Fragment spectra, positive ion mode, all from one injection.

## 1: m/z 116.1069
55.9490 : 0.04, 72.0808 : 0.71 = C4H10N+ loss of C2H4O, 81.9362 : 0.04, 85.8860 : 0.04, 87.0874 : 0.06, 98.0965 : 1.00 = C6H12N+ loss of H2O, 99.0998 : 0.11
Interpretation: The ion is C6H14NO+. (p = 1.00). Elutes at 1.9 min.

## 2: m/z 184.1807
96.0807 : 0.12 = C6H10N+ loss of C4H12N2, 98.0964 : 0.12 = C6H12N+ loss of C4H10N2, 113.1073 : 1.00 = C6H13N2+ loss of C4H9N, 126.1277 : 0.05 = C8H16N+ loss of C2H6N2, 139.1230 : 0.45 = C8H15N2+ loss of C2H7N, 140.1072 : 0.06, 166.1227 : 0.04, 167.1542 : 0.16 = C10H19N2+ loss of NH3
Interpretation: The ion is C10H22N3+. (p = 1.00). Elutes at 1.8 min.

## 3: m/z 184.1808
96.0808 : 0.10 = C6H10N+ loss of C4H12N2, 98.0964 : 0.09 = C6H12N+ loss of C4H10N2, 113.1073 : 1.00 = C6H13N2+ loss of C4H9N, 126.1277 : 0.07 = C8H16N+ loss of C2H6N2, 139.1231 : 0.46 = C8H15N2+ loss of C2H7N, 140.1071 : 0.07, 141.1387 : 0.06 = C8H17N2+ loss of C2H5N, 167.1542 : 0.13 = C10H19N2+ loss of NH3
Interpretation: The ion is C10H22N3+. (p = 1.00). Elutes at 0.2 min.

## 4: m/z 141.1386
70.0651 : 0.09 = C4H8N+ loss of C4H9N, 96.0808 : 0.25 = C6H10N+ loss of C2H7N, 97.0760 : 0.26 = C5H9N2+ loss of C3H8, 98.0964 : 0.30 = C6H12N+ loss of C2H5N, 100.1121 : 0.10 = C6H14N+ loss of C2H3N, 111.0917 : 0.15 = C6H11N2+ loss of C2H6, 112.0995 : 1.00, 113.1073 : 0.04 = C6H13N2+ loss of C2H4, 124.1121 : 0.61 = C8H14N+ loss of NH3, 141.1387 : 0.35 = precursor
Interpretation: C8H17N2+; most likely C8H16N2 as [M+H]+. No structure assigned. (p = 0.98). Elutes at 0.7 min.

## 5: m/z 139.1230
58.0786 : 0.06, 73.0512 : 0.05, 82.0280 : 0.08, 85.8692 : 0.06, 86.8936 : 0.07, 96.0806 : 0.16 = C6H10N+ loss of C2H5N, 97.0760 : 0.52 = C5H9N2+ loss of C3H6, 98.0963 : 0.67 = C6H12N+ loss of C2H3N, 103.0821 : 0.07, 106.8699 : 0.06, 109.0210 : 0.06, 111.0917 : 1.00 = C6H11N2+ loss of C2H4, 115.9871 : 0.06, 121.0285 : 0.19, 122.0964 : 0.34 = C8H12N+ loss of NH3, 124.0999 : 0.19, 139.1230 : 0.79 = precursor
Interpretation: The ion is C8H15N2+. (p = 1.00). Elutes at 0.0 min.

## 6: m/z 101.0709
59.0603 : 0.49 = C2H7N2+ loss of C2H2O, 60.0444 : 1.00 = C2H6NO+ loss of C2H3N, 72.0682 : 0.10, 83.0603 : 0.27 = C4H7N2+ loss of H2O, 89.9146 : 0.05
Interpretation: The ion is C4H9N2O+. (p = 0.95). Elutes at 3.8 min.

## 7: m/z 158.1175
100.0757 : 0.13 = C5H10NO+ loss of C3H6O, 113.0597 : 0.07 = C6H9O2+ loss of C2H7N, 113.1073 : 0.11, 114.0913 : 1.00 = C6H12NO+ loss of C2H4O, 114.1107 : 0.18, 140.1070 : 0.99 = C8H14NO+ loss of H2O, 141.0911 : 0.12 = C8H13O2+ loss of NH3
Interpretation: C8H16NO2+; most likely C8H15NO2 as [M+H]+. No structure assigned. (p = 0.88). Elutes at 0.8 min.

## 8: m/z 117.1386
75.0552 : 0.19, 76.0392 : 0.11, 99.0997 : 0.04, 100.0758 : 0.07, 100.1120 : 1.00 = C6H14N+ loss of NH3
Interpretation: C6H17N2+; most likely C6H16N2 as [M+H]+. No structure assigned. (p = 0.95). Elutes at 4.2 min.
Ranked candidates for C6H16N2 [M+H]+: 13% 1,6-Hexanediamine, NCCCCCCN; 87% not listed

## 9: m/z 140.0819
66.0411 : 0.04, 80.1059 : 0.04, 97.0761 : 0.22 = C5H9N2+ loss of HNCO, 98.0712 : 0.53 = C4H8N3+ loss of C2H2O, 98.0964 : 0.32, 111.0917 : 0.43, 112.0873 : 0.04 = C5H10N3+ loss of CO, 118.0854 : 0.04, 122.0713 : 1.00 = C6H8N3+ loss of H2O, 122.0963 : 0.17, 124.0995 : 0.09, 140.0819 : 0.80 = precursor
Interpretation: C6H10N3O+; most likely C6H9N3O as [M+H]+. No structure assigned. (p = 0.96). Elutes at 4.0 min.
Ranked candidates for C6H9N3O [M+H]+: 16% N-(1-methylpyrazol-3-yl)acetamide, CC(=O)Nc1ccn(C)n1; 13% 4-Amino-5-hydroxymethyl-2-methylpyrimidine, Cc1ncc(CO)c(=N)[nH]1; 3% N-(2-methylpyrazol-3-yl)acetamide, CC(=O)Nc1ccnn1C; 68% not listed

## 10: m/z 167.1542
122.0965 : 0.05 = C8H12N+ loss of C2H7N, 124.1122 : 0.07 = C8H14N+ loss of C2H5N, 125.1074 : 1.00 = C7H13N2+ loss of C3H6, 126.1277 : 0.06 = C8H16N+ loss of C2H3N, 139.1230 : 0.21 = C8H15N2+ loss of C2H4, 167.1544 : 0.55 = precursor
Interpretation: The ion is C10H19N2+. (p = 1.00). Elutes at 1.0 min.

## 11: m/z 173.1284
70.0651 : 0.14 = C4H8N+ loss of C4H9NO2, 87.0916 : 1.00 = C4H11N2+ loss of C4H6O2, 100.1119 : 0.06 = C6H14N+ loss of C2H3NO2, 111.0442 : 0.12, 111.0917 : 0.07 = C6H11N2+ loss of C2H6O2, 114.0914 : 0.08 = C6H12NO+ loss of C2H5NO, 128.1434 : 0.11, 136.0057 : 0.04, 141.1025 : 0.09 = C7H13N2O+ loss of CH4O, 155.0703 : 0.38, 155.1180 : 0.50 = C8H15N2O+ loss of H2O
Interpretation: C8H17N2O2+; most likely C8H16N2O2 as [M+H]+. No structure assigned. (p = 0.92). Elutes at 1.1 min.

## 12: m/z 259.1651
114.0913 : 0.32 = C6H12NO+ loss of C6H11NO3, 128.0706 : 0.11 = C6H10NO2+ loss of C6H13NO2, 224.1281 : 0.08 = C12H18NO3+ loss of H2O + NH3, 241.1547 : 0.17 = C12H21N2O3+ loss of H2O, 242.1385 : 1.00 = C12H20NO4+ loss of NH3
Interpretation: C12H23N2O4+; most likely C12H22N2O4 as [M+H]+. No structure assigned. (p = 0.93). Elutes at 6.4 min.
Ranked candidates for C12H22N2O4 [M+H]+: 12% NC(=O)CCCCC(=O)NCCCCCC(=O)O (in silico); 88% not listed

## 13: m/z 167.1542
96.0808 : 0.04 = C6H10N+ loss of C4H9N, 122.0965 : 0.05 = C8H12N+ loss of C2H7N, 124.1122 : 0.09 = C8H14N+ loss of C2H5N, 125.1074 : 0.90 = C7H13N2+ loss of C3H6, 126.1277 : 0.08 = C8H16N+ loss of C2H3N, 138.1152 : 0.04, 139.1231 : 0.24 = C8H15N2+ loss of C2H4, 150.1279 : 0.05 = C10H16N+ loss of NH3, 167.1543 : 1.00 = precursor
Interpretation: The ion is C10H19N2+. (p = 1.00). Elutes at 0.4 min.

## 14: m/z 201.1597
97.0760 : 0.06 = C5H9N2+ loss of C5H12O2, 113.1073 : 0.37 = C6H13N2+ loss of C4H8O2, 114.0912 : 0.05 = C6H12NO+ loss of C4H9NO, 114.1151 : 0.04, 116.1070 : 0.08 = C6H14NO+ loss of C4H7NO, 136.0055 : 0.05, 139.1230 : 0.22 = C8H15N2+ loss of C2H6O2, 157.0320 : 0.07, 157.1336 : 0.58 = C8H17N2O+ loss of C2H4O, 158.1176 : 1.00 = C8H16NO2+ loss of C2H5N, 183.1493 : 0.72 = C10H19N2O+ loss of H2O, 184.1332 : 0.33 = C10H18NO2+ loss of NH3
Interpretation: C10H21N2O2+; most likely C10H20N2O2 as [M+H]+. No structure assigned. (p = 0.89). Elutes at 4.7 min.

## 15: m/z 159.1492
115.1230 : 1.00 = C6H15N2+ loss of C2H4O, 116.1070 : 0.13 = C6H14NO+ loss of C2H5N, 140.1070 : 0.05, 141.1104 : 0.12, 142.1227 : 0.12 = C8H16NO+ loss of NH3
Interpretation: C8H19N2O+; most likely C8H18N2O as [M+H]+. No structure assigned. (p = 0.97). Elutes at 6.0 min.

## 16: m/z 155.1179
70.0651 : 0.05 = C4H8N+ loss of C4H7NO, 110.0601 : 0.06 = C6H8NO+ loss of C2H7N, 111.0917 : 0.04 = C6H11N2+ loss of C2H4O, 112.0757 : 0.18 = C6H10NO+ loss of C2H5N, 113.1074 : 0.07 = C6H13N2+ loss of C2H2O, 114.0914 : 0.85 = C6H12NO+ loss of C2H3N, 137.1075 : 1.00 = C8H13N2+ loss of H2O, 155.1180 : 0.46 = precursor
Interpretation: The ion is C8H15N2O+. (p = 1.00). Elutes at 3.7 min.

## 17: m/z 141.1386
70.0651 : 0.10 = C4H8N+ loss of C4H9N, 96.0808 : 0.27 = C6H10N+ loss of C2H7N, 97.0760 : 0.29 = C5H9N2+ loss of C3H8, 98.0964 : 0.33 = C6H12N+ loss of C2H5N, 100.1120 : 0.10 = C6H14N+ loss of C2H3N, 111.0917 : 0.15 = C6H11N2+ loss of C2H6, 112.0995 : 1.00, 113.1073 : 0.04 = C6H13N2+ loss of C2H4, 124.1121 : 0.58 = C8H14N+ loss of NH3, 141.1387 : 0.29 = precursor
Interpretation: C8H17N2+; most likely C8H16N2 as [M+H]+. No structure assigned. (p = 0.98). Elutes at 0.1 min.

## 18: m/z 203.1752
116.1072 : 0.08 = C6H14NO+ loss of C4H9NO, 136.0057 : 0.04, 136.0620 : 0.11, 142.1228 : 0.13 = C8H16NO+ loss of C2H7NO, 168.1387 : 0.10 = C10H18NO+ loss of H2O + NH3, 185.1649 : 1.00 = C10H21N2O+ loss of H2O, 186.1484 : 0.05 = C10H20NO2+ loss of NH3
Interpretation: The ion is C10H23N2O2+. (p = 0.92). Elutes at 0.6 min.

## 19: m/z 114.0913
70.0651 : 0.04 = C4H8N+ loss of C2H4O, 72.0807 : 1.00 = C4H10N+ loss of C2H2O, 86.0600 : 0.05 = C4H8NO+ loss of C2H4, 86.0964 : 0.07 = C5H12N+ loss of CO, 96.0808 : 0.15 = C6H10N+ loss of H2O, 97.0841 : 0.17
Interpretation: The ion is C6H12NO+. (p = 1.00). Elutes at 0.7 min.

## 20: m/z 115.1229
58.0647 : 0.04 = C3H8N+ loss of C3H7N, 72.0808 : 0.69 = C4H10N+ loss of C2H5N, 73.0841 : 0.22, 85.0759 : 0.09 = C4H9N2+ loss of C2H6, 86.0838 : 0.74, 87.0917 : 0.33 = C4H11N2+ loss of C2H4, 97.0653 : 0.05, 97.0842 : 0.04, 98.0965 : 1.00 = C6H12N+ loss of NH3
Interpretation: C6H15N2+; most likely C6H14N2 as [M+H]+. No structure assigned. (p = 0.96). Elutes at 0.3 min.

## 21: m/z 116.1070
50.0241 : 0.04, 72.0807 : 0.83 = C4H10N+ loss of C2H4O, 76.8742 : 0.05, 98.0964 : 1.00 = C6H12N+ loss of H2O, 99.0997 : 0.15, 100.0299 : 0.04
Interpretation: The ion is C6H14NO+. (p = 1.00). Elutes at 2.5 min.

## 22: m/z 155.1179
112.0757 : 0.43 = C6H10NO+ loss of C2H5N, 114.0914 : 0.14 = C6H12NO+ loss of C2H3N, 137.1074 : 1.00 = C8H13N2+ loss of H2O, 155.1179 : 0.11 = precursor
Interpretation: The ion is C8H15N2O+. (p = 1.00). Elutes at 4.6 min.

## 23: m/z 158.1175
100.0757 : 0.11 = C5H10NO+ loss of C3H6O, 113.0597 : 0.10 = C6H9O2+ loss of C2H7N, 113.1073 : 0.12, 114.0914 : 0.91 = C6H12NO+ loss of C2H4O, 114.1107 : 0.19, 140.1070 : 1.00 = C8H14NO+ loss of H2O, 141.0910 : 0.09 = C8H13O2+ loss of NH3
Interpretation: C8H16NO2+; most likely C8H15NO2 as [M+H]+. No structure assigned. (p = 0.88). Elutes at 0.2 min.

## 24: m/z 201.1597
97.0760 : 0.06 = C5H9N2+ loss of C5H12O2, 113.1073 : 0.38 = C6H13N2+ loss of C4H8O2, 114.0914 : 0.04 = C6H12NO+ loss of C4H9NO, 115.1230 : 0.04 = C6H15N2+ loss of C4H6O2, 139.1231 : 0.17 = C8H15N2+ loss of C2H6O2, 157.1336 : 0.61 = C8H17N2O+ loss of C2H4O, 158.1176 : 1.00 = C8H16NO2+ loss of C2H5N, 183.1492 : 0.39 = C10H19N2O+ loss of H2O, 184.1332 : 0.29 = C10H18NO2+ loss of NH3
Interpretation: C10H21N2O2+; most likely C10H20N2O2 as [M+H]+. No structure assigned. (p = 0.89). Elutes at 0.6 min.

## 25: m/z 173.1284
67.9720 : 0.04, 70.0651 : 0.18 = C4H8N+ loss of C4H9NO2, 86.0839 : 0.05, 87.0917 : 1.00 = C4H11N2+ loss of C4H6O2, 100.1120 : 0.13 = C6H14N+ loss of C2H3NO2, 111.0440 : 0.16, 111.0916 : 0.09 = C6H11N2+ loss of C2H6O2, 112.0756 : 0.05 = C6H10NO+ loss of C2H7NO, 114.0914 : 0.10 = C6H12NO+ loss of C2H5NO, 128.1434 : 0.19, 130.9668 : 0.07, 136.0059 : 0.05, 141.1024 : 0.10 = C7H13N2O+ loss of CH4O, 155.0703 : 0.60, 155.1180 : 0.68 = C8H15N2O+ loss of H2O
Interpretation: C8H17N2O2+; most likely C8H16N2O2 as [M+H]+. No structure assigned. (p = 0.91). Elutes at 0.5 min.

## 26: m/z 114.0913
72.0807 : 1.00 = C4H10N+ loss of C2H2O, 86.0600 : 0.07 = C4H8NO+ loss of C2H4, 86.0963 : 0.06 = C5H12N+ loss of CO, 96.0807 : 0.11 = C6H10N+ loss of H2O, 97.0841 : 0.15
Interpretation: The ion is C6H12NO+. (p = 1.00). Elutes at 0.1 min.

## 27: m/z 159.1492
114.0914 : 0.04 = C6H12NO+ loss of C2H7N, 115.1230 : 1.00 = C6H15N2+ loss of C2H4O, 116.1070 : 0.12 = C6H14NO+ loss of C2H5N, 140.1070 : 0.05, 141.1104 : 0.10, 141.1386 : 0.04 = C8H17N2+ loss of H2O, 142.1227 : 0.13 = C8H16NO+ loss of NH3
Interpretation: C8H19N2O+; most likely C8H18N2O as [M+H]+. No structure assigned. (p = 0.97). Elutes at 4.4 min.

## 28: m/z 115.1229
72.0807 : 0.70 = C4H10N+ loss of C2H5N, 73.0841 : 0.21, 85.0760 : 0.05 = C4H9N2+ loss of C2H6, 86.0838 : 0.63, 87.0916 : 0.29 = C4H11N2+ loss of C2H4, 98.0964 : 1.00 = C6H12N+ loss of NH3
Interpretation: C6H15N2+; most likely C6H14N2 as [M+H]+. No structure assigned. (p = 0.97). Elutes at 0.9 min.

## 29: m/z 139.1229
78.0793 : 0.04, 84.0807 : 0.05 = C5H10N+ loss of C3H5N, 96.0808 : 0.09 = C6H10N+ loss of C2H5N, 97.0759 : 0.66 = C5H9N2+ loss of C3H6, 98.0964 : 0.77 = C6H12N+ loss of C2H3N, 111.0917 : 1.00 = C6H11N2+ loss of C2H4, 121.0283 : 0.06, 121.1011 : 0.05, 122.0964 : 0.23 = C8H12N+ loss of NH3, 124.0996 : 0.15, 134.1285 : 0.04, 139.1231 : 0.49 = precursor
Interpretation: The ion is C8H15N2+. (p = 1.00). Elutes at 0.6 min.

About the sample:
Source given for the study: environmental samples
Mass spectrometer: LTQ Orbitrap Velos Pro
Treatment: DBNPA biocide
Microcosm type: abiotic
Time: day 0
Setting: West Elk stream
Health: hydraulic fracturing unimpacted
Material: stream water
Title: The impacts of the biocide 2-2-dibromo-3-nitrilopropionamide on microbial community structure and degradation potential in streams impacted by hydraulic fracturing activity
MassIVE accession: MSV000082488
